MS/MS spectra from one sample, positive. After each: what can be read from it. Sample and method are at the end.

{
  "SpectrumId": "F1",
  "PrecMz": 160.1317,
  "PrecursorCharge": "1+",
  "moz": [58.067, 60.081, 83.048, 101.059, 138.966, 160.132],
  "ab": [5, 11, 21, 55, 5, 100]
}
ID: The ion is C8H18NO2+. Estimated probability 1.00. tR 15 s.
Peak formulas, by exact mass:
- 160.132 = C8H18NO2+ precursor
- 101.059 = C5H9O2+ (loss of C3H9N)
- 83.048 = C5H7O+ (loss of C3H11NO)
- 60.081 = C3H10N+

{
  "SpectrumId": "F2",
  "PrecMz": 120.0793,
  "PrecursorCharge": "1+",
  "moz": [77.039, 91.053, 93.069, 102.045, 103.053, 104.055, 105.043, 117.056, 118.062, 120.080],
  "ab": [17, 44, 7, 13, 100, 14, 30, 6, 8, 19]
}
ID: The ion is C8H10N+. Estimated probability 1.00. tR 30 s.
Peak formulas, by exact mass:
- 120.080 = C8H10N+ precursor
- 103.053 = C8H7+ (loss of NH3)
- 93.069 = C7H9+ (loss of HCN)
- 91.053 = C7H7+ (loss of CH3N)
- 77.039 = C6H5+ (loss of C2H5N)

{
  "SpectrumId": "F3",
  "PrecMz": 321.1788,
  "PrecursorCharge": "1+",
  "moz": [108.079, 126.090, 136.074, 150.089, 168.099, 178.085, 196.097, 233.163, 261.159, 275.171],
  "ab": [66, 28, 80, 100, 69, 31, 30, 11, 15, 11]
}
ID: Ion C17H25N2O4+, likely [M+H]+ of C17H24N2O4; structure open. Estimated probability 0.90. tR 235 s.
Peak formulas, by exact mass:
- 275.171 = C16H23N2O2+ (loss of CH2O2)
- 261.159 = C15H21N2O2+ (loss of C2H4O2)
- 233.163 = C14H21N2O+ (loss of C3H4O3)
- 196.097 = C10H14NO3+
- 178.085 = C10H12NO2+
- 168.099 = C9H14NO2+
- 150.089 = C9H12NO+
- 136.074 = C8H10NO+
- 126.090 = C7H12NO+
- 108.079 = C7H10N+

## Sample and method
Species: Homo sapiens
Mass spectrometer: impact
Material: feces
Treatment: surgery (ileocolonic resection or colectomy)
Clinical group: ulcerative colitis
Title: SEED Grants - IBD Fecal
Accession: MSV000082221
